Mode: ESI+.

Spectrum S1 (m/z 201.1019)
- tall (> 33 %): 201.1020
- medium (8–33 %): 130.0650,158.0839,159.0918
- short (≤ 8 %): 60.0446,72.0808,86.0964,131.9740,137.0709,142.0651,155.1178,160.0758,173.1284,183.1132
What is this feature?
Likely formula C12H12N2O ([M+H]+, ion C12H13N2O+). Confidence 0.92. tR 27 s.
Chance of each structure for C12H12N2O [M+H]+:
- N-(quinolin-4-ylmethyl)acetamide, CC(=O)NCc1ccnc2ccccc12 (35%)
- not listed (65%)
Fragment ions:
- 60.0446 = C2H6NO+
- 130.0650 = C9H8N+ loss of C3H5NO
- 137.0709 = C7H9N2O+ loss of C5H4
- 142.0651 = C10H8N+ loss of C2H5NO
- 158.0839 = C10H10N2+•
- 159.0918 = C10H11N2+ loss of C2H2O
- 160.0758 = C10H10NO+ loss of C2H3N
- 201.1020 = C12H13N2O+ precursor

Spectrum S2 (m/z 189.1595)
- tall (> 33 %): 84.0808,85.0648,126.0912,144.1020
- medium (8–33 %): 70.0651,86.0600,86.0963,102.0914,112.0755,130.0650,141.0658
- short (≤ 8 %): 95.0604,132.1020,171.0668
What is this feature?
Composition C9H21N2O2+; not identified further. Confidence 0.98. tR 28 s.
Chance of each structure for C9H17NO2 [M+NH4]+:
- N-(4-oxopentyl)butanamide, CCCC(=O)NCCCC(C)=O (45%)
- not listed (55%)
Fragment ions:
- 70.0651 = C4H8N+
- 84.0808 = C5H10N+
- 85.0648 = C5H9O+
- 86.0600 = C4H8NO+
- 86.0963 = C5H12N+
- 95.0604 = C5H7N2+ loss of C4H14O2
- 102.0914 = C5H12NO+ loss of C4H9NO
- 112.0755 = C6H10NO+ loss of C3H11NO
- 126.0912 = C7H12NO+ loss of C2H9NO
- 132.1020 = C6H14NO2+ loss of C3H7N
- 144.1020 = C7H14NO2+ loss of C2H7N

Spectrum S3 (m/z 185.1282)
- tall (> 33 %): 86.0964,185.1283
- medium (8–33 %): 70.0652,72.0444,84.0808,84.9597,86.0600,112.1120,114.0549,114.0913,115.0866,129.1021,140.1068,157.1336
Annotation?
Composition C9H17N2O2+; not identified further. Class: Carboxylic acids and derivatives. Confidence 0.99. tR 29 s.
Fragment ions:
- 70.0652 = C4H8N+
- 72.0444 = C3H6NO+
- 84.0808 = C5H10N+
- 86.0600 = C4H8NO+ loss of C5H9NO
- 86.0964 = C5H12N+ loss of C4H5NO2
- 112.1120 = C7H14N+ loss of C2H3NO2
- 114.0549 = C5H8NO2+ loss of C4H9N
- 114.0913 = C6H12NO+ loss of C3H5NO
- 115.0866 = C5H11N2O+ loss of C4H6O
- 129.1021 = C6H13N2O+ loss of C3H4O
- 140.1068 = C8H14NO+ loss of CH3NO
- 157.1336 = C8H17N2O+ loss of CO
- 185.1283 = C9H17N2O2+ precursor

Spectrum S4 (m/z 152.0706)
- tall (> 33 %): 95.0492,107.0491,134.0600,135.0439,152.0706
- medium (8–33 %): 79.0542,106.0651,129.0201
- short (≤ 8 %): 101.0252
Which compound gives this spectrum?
[M+H-H2O]+, C8H11NO3, c1cc(C(O)CN)cc(O)c1O, Norepinephrine [level 2] Stereochemistry is not determined. (Benzenoids / Phenols). tR 29 s.
Fragment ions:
- 79.0542 = C6H7+ loss of C2H3NO2
- 95.0492 = C6H7O+ loss of C2H3NO
- 106.0651 = C7H8N+ loss of CH2O2
- 107.0491 = C7H7O+ loss of CH3NO
- 134.0600 = C8H8NO+ loss of H2O
- 135.0439 = C8H7O2+ loss of NH3
- 152.0706 = C8H10NO2+ precursor

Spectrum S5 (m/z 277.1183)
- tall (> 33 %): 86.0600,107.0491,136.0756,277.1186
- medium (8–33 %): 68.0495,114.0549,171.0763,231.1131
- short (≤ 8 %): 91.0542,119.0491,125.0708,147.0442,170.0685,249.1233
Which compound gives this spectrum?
Composition C14H17N2O4+; not identified further. Class: Carboxylic acids and derivatives. Confidence 1.00. tR 29 s.
Fragment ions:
- 68.0495 = C4H6N+
- 86.0600 = C4H8NO+
- 91.0542 = C7H7+
- 107.0491 = C7H7O+
- 114.0549 = C5H8NO2+
- 119.0491 = C8H7O+
- 125.0708 = C6H9N2O+
- 136.0756 = C8H10NO+
- 147.0442 = C9H7O2+
- 171.0763 = C7H11N2O3+
- 231.1131 = C13H15N2O2+ loss of CH2O2
- 249.1233 = C13H17N2O3+ loss of CO
- 277.1186 = C14H17N2O4+ precursor

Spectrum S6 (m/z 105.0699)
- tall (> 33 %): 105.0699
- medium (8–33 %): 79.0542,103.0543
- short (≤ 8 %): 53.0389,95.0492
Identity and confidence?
Composition C8H9+; not identified further. Possibly formed in the source. Confidence 1.00. tR 31 s.
Fragment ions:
- 53.0389 = C4H5+ loss of C4H4
- 79.0542 = C6H7+ loss of C2H2
- 105.0699 = C8H9+ precursor

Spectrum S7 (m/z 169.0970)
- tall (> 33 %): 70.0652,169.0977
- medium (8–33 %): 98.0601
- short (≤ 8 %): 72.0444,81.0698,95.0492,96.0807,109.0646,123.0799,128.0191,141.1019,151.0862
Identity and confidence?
Composition C8H13N2O2+; not identified further. Class: Carboxylic acids and derivatives. Confidence 1.00. tR 32 s.
Fragment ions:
- 70.0652 = C4H8N+ loss of C4H5NO2
- 72.0444 = C3H6NO+ loss of C5H7NO
- 81.0698 = C6H9+ loss of C2H4N2O2
- 95.0492 = C6H7O+ loss of C2H6N2O
- 96.0807 = C6H10N+ loss of C2H3NO2
- 98.0601 = C5H8NO+ loss of C3H5NO
- 109.0646 = C7H9O+ loss of CH4N2O
- 141.1019 = C7H13N2O+ loss of CO
- 151.0862 = C8H11N2O+ loss of H2O
- 169.0977 = C8H13N2O2+ precursor

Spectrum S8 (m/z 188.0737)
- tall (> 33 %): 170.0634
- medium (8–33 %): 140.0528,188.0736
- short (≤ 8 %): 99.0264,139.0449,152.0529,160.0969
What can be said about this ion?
Likely formula C8H13NO2S ([M+H]+, ion C8H14NO2S+). Class: Azoles. Confidence 0.99. tR 33 s.
Fragment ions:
- 99.0264 = C5H7S+ loss of C3H7NO2
- 140.0528 = C7H10NS+ loss of CH4O2
- 152.0529 = C8H10NS+ loss of 2 H2O
- 170.0634 = C8H12NOS+ loss of H2O
- 188.0736 = C8H14NO2S+ precursor

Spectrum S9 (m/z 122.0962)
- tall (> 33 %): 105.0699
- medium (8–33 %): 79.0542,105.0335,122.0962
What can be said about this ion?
Composition C8H12N+; not identified further. Class: Benzene and substituted derivatives. Confidence 1.00. tR 33 s.
Fragment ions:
- 79.0542 = C6H7+ loss of C2H5N
- 105.0699 = C8H9+ loss of NH3
- 122.0962 = C8H12N+ precursor

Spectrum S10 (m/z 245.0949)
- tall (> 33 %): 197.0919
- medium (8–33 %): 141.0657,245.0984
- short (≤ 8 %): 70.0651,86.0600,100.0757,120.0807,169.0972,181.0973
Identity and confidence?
Likely formula C10H16N2O3S ([M+H]+, ion C10H17N2O3S+). Class: Carboxylic acids and derivatives. Confidence 0.97. tR 36 s.
Chance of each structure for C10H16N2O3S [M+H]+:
- CSCCC1NC(=O)C2CC(O)CN2C1=O (43%)
- CSCCC1N=C(O)C2CCC(O)N2C1=O (in silico) (6%)
- CSCCC1NC(=O)C2C(O)CCN2C1=O (in silico) (3%)
- not listed (48%)
Fragment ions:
- 70.0651 = C4H8N+
- 86.0600 = C4H8NO+
- 100.0757 = C5H10NO+
- 120.0807 = C8H10N+
- 141.0657 = C6H9N2O2+
- 169.0972 = C8H13N2O2+ loss of C2H4OS
- 181.0973 = C9H13N2O2+ loss of CH4OS
- 197.0919 = C9H13N2O3+ loss of CH4S
- 245.0984 = C10H17N2O3S+ precursor

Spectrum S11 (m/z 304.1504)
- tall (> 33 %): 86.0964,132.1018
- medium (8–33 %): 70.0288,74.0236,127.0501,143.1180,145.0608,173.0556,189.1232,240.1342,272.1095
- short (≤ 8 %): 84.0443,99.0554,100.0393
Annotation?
Likely formula C12H21N3O6 ([M+H]+, ion C12H22N3O6+). Class: Polypeptides. Confidence 0.98. tR 38 s.
Chance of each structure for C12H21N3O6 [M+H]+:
- Asp-Gly-Leu, CC(C)CC(NC(=O)CNC(=O)C(N)CC(=O)O)C(=O)O (16%)
- Asp-Gly-Ile, CCC(C)C(NC(=O)CNC(=O)C(N)CC(=O)O)C(=O)O (9%)
- not listed (75%)
Fragment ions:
- 70.0288 = C3H4NO+
- 74.0236 = C2H4NO2+
- 84.0443 = C4H6NO+
- 86.0964 = C5H12N+
- 99.0554 = C4H7N2O+
- 100.0393 = C4H6NO2+
- 127.0501 = C5H7N2O2+
- 132.1018 = C6H14NO2+
- 143.1180 = C7H15N2O+
- 145.0608 = C5H9N2O3+
- 173.0556 = C6H9N2O4+
- 189.1232 = C8H17N2O3+
- 240.1342 = C11H18N3O3+ loss of CH2O2 + H2O

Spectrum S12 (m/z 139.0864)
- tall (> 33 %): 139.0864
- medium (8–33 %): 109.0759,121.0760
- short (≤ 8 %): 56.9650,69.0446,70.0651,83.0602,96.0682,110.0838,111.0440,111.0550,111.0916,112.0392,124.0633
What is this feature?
Likely formula C7H10N2O ([M+H]+, ion C7H11N2O+). Confidence 0.82. tR 38 s.
Fragment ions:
- 69.0446 = C3H5N2+ loss of C4H6O
- 70.0651 = C4H8N+ loss of C3H3NO
- 83.0602 = C4H7N2+ loss of C3H4O
- 109.0759 = C6H9N2+ loss of CH2O
- 111.0550 = C5H7N2O+ loss of C2H4
- 111.0916 = C6H11N2+ loss of CO
- 121.0760 = C7H9N2+ loss of H2O
- 124.0633 = C6H8N2O+•
- 139.0864 = C7H11N2O+ precursor

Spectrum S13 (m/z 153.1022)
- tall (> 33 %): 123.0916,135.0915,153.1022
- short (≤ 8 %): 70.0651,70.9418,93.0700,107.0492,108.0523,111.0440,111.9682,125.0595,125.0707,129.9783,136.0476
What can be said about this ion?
Composition C8H13N2O+; not identified further. Confidence 0.98. tR 39 s.
Fragment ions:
- 70.0651 = C4H8N+ loss of C4H5NO
- 93.0700 = C7H9+ loss of CH4N2O
- 107.0492 = C7H7O+ loss of CH6N2
- 123.0916 = C7H11N2+ loss of CH2O
- 125.0707 = C6H9N2O+ loss of C2H4
- 135.0915 = C8H11N2+ loss of H2O
- 153.1022 = C8H13N2O+ precursor

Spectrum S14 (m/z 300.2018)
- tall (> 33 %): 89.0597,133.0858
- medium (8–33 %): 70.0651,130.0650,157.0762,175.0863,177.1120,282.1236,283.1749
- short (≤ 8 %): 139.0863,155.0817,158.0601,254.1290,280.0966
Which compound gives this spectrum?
C12H26O7, seen as [M+NH4]+; assigned to Hexaethylene glycol, OCCOCCOCCOCCOCCOCCO. Confidence 0.92. tR 44 s.
Chance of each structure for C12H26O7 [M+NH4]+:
- Hexaethylene glycol, OCCOCCOCCOCCOCCOCCO (92%)
- not listed (8%)
Fragment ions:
- 89.0597 = C4H9O2+
- 133.0858 = C6H13O3+
- 283.1749 = C12H27O7+ loss of NH3

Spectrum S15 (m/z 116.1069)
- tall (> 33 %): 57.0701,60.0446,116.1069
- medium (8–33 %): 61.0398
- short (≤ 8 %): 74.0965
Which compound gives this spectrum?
Composition C6H14NO+; not identified further. Class: Carboxylic acids and derivatives. Confidence 1.00. tR 48 s.
Fragment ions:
- 57.0701 = C4H9+ loss of C2H5NO
- 60.0446 = C2H6NO+ loss of C4H8
- 74.0965 = C4H12N+ loss of C2H2O
- 116.1069 = C6H14NO+ precursor

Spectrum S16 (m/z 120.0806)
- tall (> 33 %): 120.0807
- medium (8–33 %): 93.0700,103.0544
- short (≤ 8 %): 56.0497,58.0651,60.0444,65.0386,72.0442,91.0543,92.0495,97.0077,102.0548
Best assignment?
Composition C8H10N+; not identified further. Confidence 1.00. tR 52 s.
Fragment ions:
- 56.0497 = C3H6N+ loss of C5H4
- 65.0386 = C5H5+ loss of C3H5N
- 91.0543 = C7H7+ loss of CH3N
- 92.0495 = C6H6N+ loss of C2H4
- 93.0700 = C7H9+ loss of HCN
- 103.0544 = C8H7+ loss of NH3
- 120.0807 = C8H10N+ precursor

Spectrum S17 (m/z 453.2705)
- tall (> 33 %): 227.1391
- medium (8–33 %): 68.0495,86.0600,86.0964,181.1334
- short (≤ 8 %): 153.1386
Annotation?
Composition C22H37N4O6+; not identified further. Class: Carboxylic acids and derivatives. Confidence 1.00. tR 55 s.
Fragment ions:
- 68.0495 = C4H6N+
- 86.0600 = C4H8NO+
- 86.0964 = C5H12N+
- 153.1386 = C9H17N2+
- 181.1334 = C10H17N2O+
- 227.1391 = C11H19N2O3+

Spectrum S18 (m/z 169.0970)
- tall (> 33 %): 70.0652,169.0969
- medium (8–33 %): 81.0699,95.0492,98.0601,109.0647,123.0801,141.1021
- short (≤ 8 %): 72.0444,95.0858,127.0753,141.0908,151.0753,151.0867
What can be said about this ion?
Composition C8H13N2O2+; not identified further. Confidence 0.99. tR 57 s.
Fragment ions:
- 70.0652 = C4H8N+ loss of C4H5NO2
- 72.0444 = C3H6NO+ loss of C5H7NO
- 81.0699 = C6H9+ loss of C2H4N2O2
- 95.0492 = C6H7O+ loss of C2H6N2O
- 95.0858 = C7H11+ loss of CH2N2O2
- 98.0601 = C5H8NO+ loss of C3H5NO
- 109.0647 = C7H9O+ loss of CH4N2O
- 127.0753 = C7H11O2+ loss of CH2N2
- 141.1021 = C7H13N2O+ loss of CO
- 151.0867 = C8H11N2O+ loss of H2O
- 169.0969 = C8H13N2O2+ precursor

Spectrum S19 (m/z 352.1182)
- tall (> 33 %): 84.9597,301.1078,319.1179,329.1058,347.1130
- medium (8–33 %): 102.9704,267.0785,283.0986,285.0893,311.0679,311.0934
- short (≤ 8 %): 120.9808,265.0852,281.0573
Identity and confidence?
No confident match or formula. tR 57 s.

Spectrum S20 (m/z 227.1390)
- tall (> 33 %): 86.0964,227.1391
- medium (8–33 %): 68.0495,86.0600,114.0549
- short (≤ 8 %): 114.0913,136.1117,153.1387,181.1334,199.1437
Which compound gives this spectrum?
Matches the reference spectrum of cyclo(L-Leu-L-4-Hyp). Formula C11H18N2O3, ion [M+H]+, structure CC(C)CC1NC(=O)C2CC(O)CN2C1=O. No standard was run, so an isomer is possible. (Organic acids and derivatives / Carboxylic acids and derivatives). tR 58 s.
Fragment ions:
- 68.0495 = C4H6N+
- 86.0600 = C4H8NO+
- 86.0964 = C5H12N+
- 114.0549 = C5H8NO2+
- 114.0913 = C6H12NO+
- 136.1117 = C9H14N+ loss of C2H5NO3
- 153.1387 = C9H17N2+ loss of C2H2O3
- 181.1334 = C10H17N2O+ loss of CH2O2
- 199.1437 = C10H19N2O2+ loss of CO
- 227.1391 = C11H19N2O3+ precursor

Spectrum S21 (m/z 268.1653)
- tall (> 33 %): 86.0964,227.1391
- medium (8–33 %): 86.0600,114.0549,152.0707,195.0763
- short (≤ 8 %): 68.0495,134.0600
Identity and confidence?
Composition C13H22N3O3+; not identified further. Another ion of the same compound would help confirm this. Confidence 0.98. tR 59 s.
Fragment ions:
- 68.0495 = C4H6N+
- 86.0600 = C4H8NO+
- 86.0964 = C5H12N+
- 114.0549 = C5H8NO2+
- 134.0600 = C8H8NO+
- 152.0707 = C8H10NO2+
- 195.0763 = C9H11N2O3+ loss of C4H11N
- 227.1391 = C11H19N2O3+ loss of C2H3N

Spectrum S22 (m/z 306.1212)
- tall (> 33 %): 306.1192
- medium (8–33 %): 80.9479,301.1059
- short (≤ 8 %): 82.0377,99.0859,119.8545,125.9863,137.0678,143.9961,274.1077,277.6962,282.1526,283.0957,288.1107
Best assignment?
Unassigned. tR 61 s.

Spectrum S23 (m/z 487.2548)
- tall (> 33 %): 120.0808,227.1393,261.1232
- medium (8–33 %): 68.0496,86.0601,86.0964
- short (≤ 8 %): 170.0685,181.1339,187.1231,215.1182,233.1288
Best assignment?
Composition C25H35N4O6+; not identified further. Class: Carboxylic acids and derivatives. Confidence 0.94. tR 62 s.
Fragment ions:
- 68.0496 = C4H6N+
- 86.0601 = C4H8NO+
- 86.0964 = C5H12N+
- 120.0808 = C8H10N+
- 181.1339 = C10H17N2O+
- 187.1231 = C12H15N2+
- 215.1182 = C13H15N2O+
- 227.1393 = C11H19N2O3+
- 233.1288 = C13H17N2O2+
- 261.1232 = C14H17N2O3+

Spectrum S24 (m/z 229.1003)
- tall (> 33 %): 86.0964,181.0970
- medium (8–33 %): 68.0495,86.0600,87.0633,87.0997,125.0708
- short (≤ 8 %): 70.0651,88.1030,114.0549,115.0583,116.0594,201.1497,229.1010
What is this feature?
Likely formula C10H16N2O2S ([M+H]+, ion C10H17N2O2S+). Confidence 0.97. tR 63 s.
Chance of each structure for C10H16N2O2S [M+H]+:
- cyclo(methionylpropyl), CSCCC1NC(=O)C2CCCN2C1=O (40%)
- not listed (60%)
Fragment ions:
- 68.0495 = C4H6N+
- 70.0651 = C4H8N+
- 86.0600 = C4H8NO+
- 86.0964 = C5H12N+
- 114.0549 = C5H8NO2+
- 115.0583 = C6H11S+
- 125.0708 = C6H9N2O+
- 181.0970 = C9H13N2O2+ loss of CH4S
- 229.1010 = C10H17N2O2S+ precursor

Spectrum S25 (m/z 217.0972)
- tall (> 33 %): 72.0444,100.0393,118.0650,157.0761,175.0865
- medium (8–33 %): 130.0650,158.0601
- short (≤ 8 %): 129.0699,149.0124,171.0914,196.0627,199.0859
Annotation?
Not annotated. tR 66 s.

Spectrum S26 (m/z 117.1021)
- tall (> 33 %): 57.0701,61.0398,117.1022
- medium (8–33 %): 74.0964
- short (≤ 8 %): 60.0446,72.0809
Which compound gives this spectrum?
Likely formula C5H12N2O ([M+H]+, ion C5H13N2O+). Confidence 0.99. tR 71 s.
Chance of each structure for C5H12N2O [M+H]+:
- 2-methylpropylurea, CC(C)CNC(N)=O (17%)
- not listed (83%)
Fragment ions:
- 57.0701 = C4H9+ loss of CH4N2O
- 60.0446 = C2H6NO+ loss of C3H7N
- 72.0809 = C4H10N+ loss of CH3NO
- 74.0964 = C4H12N+ loss of HNCO
- 117.1022 = C5H13N2O+ precursor

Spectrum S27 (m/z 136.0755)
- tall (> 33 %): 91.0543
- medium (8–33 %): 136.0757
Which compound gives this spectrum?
Composition C8H10NO+; not identified further. Confidence 1.00. tR 73 s.
Fragment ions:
- 91.0543 = C7H7+ loss of CH3NO
- 136.0757 = C8H10NO+ precursor

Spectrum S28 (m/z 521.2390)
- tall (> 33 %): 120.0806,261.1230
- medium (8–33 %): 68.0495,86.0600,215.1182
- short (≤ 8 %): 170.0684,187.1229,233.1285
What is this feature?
Composition C28H33N4O6+; not identified further. Class: Carboxylic acids and derivatives. Confidence 1.00. tR 74 s.
Fragment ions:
- 68.0495 = C4H6N+
- 86.0600 = C4H8NO+
- 120.0806 = C8H10N+
- 187.1229 = C12H15N2+
- 215.1182 = C13H15N2O+
- 233.1285 = C13H17N2O2+
- 261.1230 = C14H17N2O3+

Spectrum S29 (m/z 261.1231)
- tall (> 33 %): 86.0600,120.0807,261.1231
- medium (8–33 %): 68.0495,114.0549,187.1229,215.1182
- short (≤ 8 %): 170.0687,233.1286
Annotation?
Composition C14H17N2O3+; not identified further. Class: Carboxylic acids and derivatives. Confidence 1.00. tR 75 s.
Fragment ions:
- 68.0495 = C4H6N+
- 86.0600 = C4H8NO+
- 114.0549 = C5H8NO2+
- 120.0807 = C8H10N+
- 187.1229 = C12H15N2+ loss of C2H2O3
- 215.1182 = C13H15N2O+ loss of CH2O2
- 233.1286 = C13H17N2O2+ loss of CO
- 261.1231 = C14H17N2O3+ precursor

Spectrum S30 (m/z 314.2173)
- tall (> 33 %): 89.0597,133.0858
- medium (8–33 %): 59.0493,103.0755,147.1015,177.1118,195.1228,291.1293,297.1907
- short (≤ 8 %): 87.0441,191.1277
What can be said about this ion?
Likely formula C13H28O7 ([M+NH4]+, ion C13H32NO7+). Class: Organooxygen compounds. Confidence 0.99. tR 76 s.
Chance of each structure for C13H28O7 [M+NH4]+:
- hexaethylene glycol monomethyl ether, COCCOCCOCCOCCOCCOCCO (30%)
- OCCCOCCOCCOCCOCCOCCO (25%)
- CC(O)COCCOCCOCCOCCOCCO (7%)
- not listed (38%)
Fragment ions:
- 59.0493 = C3H7O+
- 87.0441 = C4H7O2+
- 89.0597 = C4H9O2+
- 103.0755 = C5H11O2+
- 133.0858 = C6H13O3+
- 147.1015 = C7H15O3+
- 195.1228 = C8H19O5+
- 297.1907 = C13H29O7+ loss of NH3

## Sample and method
Source given for the study: community of bacterial strains
Acquired on: Q Exactive Plus
Study design: Bacterial strains were isolated from the Neptune's Cup sponge Cliona patera, grown in marine broth and extracted with ethyl acetate. Extracts of quorum sensing inhibitory strains were profiled by LC-MS/MS molecular networking to compare their chemistry.
Setting: sponge inner cup
Extract: ethyl acetate
Medium: marine broth
Method: Q Exactive Plus, C18, positive mode
Material: bacterial culture ethyl acetate extract
Study: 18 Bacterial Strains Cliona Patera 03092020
Tags: bacteria, marine, cliona patera
